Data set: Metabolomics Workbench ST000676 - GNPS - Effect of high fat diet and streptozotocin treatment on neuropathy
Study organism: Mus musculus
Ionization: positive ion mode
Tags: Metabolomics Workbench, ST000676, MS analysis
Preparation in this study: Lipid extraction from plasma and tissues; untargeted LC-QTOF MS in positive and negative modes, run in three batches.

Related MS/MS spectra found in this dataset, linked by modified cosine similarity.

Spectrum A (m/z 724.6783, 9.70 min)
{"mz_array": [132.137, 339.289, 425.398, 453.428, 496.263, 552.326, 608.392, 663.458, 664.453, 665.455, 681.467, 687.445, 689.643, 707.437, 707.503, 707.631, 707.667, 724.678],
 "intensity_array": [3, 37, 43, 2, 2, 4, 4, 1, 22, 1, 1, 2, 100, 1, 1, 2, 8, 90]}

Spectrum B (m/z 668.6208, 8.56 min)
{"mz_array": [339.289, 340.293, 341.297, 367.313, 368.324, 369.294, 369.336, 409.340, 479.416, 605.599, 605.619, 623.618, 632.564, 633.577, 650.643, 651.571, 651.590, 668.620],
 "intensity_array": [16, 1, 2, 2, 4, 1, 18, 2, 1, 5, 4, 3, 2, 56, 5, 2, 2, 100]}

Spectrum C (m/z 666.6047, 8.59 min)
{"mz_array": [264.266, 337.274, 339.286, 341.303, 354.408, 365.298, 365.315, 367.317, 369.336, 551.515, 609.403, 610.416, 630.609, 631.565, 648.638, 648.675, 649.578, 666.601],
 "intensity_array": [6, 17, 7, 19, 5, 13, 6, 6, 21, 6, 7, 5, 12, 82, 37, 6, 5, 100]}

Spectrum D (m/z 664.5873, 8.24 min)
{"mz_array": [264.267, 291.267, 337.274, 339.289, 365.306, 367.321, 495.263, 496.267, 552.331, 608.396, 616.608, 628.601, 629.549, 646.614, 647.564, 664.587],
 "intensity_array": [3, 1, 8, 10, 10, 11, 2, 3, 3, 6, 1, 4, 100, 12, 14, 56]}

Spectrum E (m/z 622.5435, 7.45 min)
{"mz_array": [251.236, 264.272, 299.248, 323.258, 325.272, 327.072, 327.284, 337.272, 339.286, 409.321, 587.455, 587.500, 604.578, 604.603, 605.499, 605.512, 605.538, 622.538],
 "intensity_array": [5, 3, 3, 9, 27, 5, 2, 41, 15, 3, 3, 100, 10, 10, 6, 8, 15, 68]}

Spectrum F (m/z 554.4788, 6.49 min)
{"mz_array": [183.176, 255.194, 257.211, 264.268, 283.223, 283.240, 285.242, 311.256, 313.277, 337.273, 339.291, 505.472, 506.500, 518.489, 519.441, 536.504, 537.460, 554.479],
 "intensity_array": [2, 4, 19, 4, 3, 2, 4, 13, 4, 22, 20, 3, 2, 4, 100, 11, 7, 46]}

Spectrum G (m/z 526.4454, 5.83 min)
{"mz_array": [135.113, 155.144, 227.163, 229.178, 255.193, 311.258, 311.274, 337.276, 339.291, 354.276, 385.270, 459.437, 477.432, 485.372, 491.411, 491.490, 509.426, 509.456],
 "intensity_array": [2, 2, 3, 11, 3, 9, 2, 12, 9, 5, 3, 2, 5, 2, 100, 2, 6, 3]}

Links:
F to D: +110.109, +C8H14
D to C: +2.017, +H2
E to D: +42.044, +C3H6
D to A: +60.091, +C4H12
D to B: +4.034, +H4
G to F: +28.033, +C2H4

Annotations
D: C41H78NO5+; most likely C41H74O5 as [M+NH4]+. No structure assigned. Class: Glycerolipids. Estimated probability 0.98.
F: Level 3: DG 30:2 | C33H60O5 | [M+NH4]+.
C: [M+NH4]+ of DG 38:2, C41H76O5 (rule-based lipid annotation).
E: Level 3: DG 35:3 | C38H68O5 | [M+NH4]+.
A: Level 3: DG 18:1_24:0 | C45H86O5 | [M+NH4]+.
B: Head-group and chain ions give diacylglycerol: DG 18:1_20:0, C41H78O5, [M+NH4]+.
G: Ion formula probably C31H60NO5+.
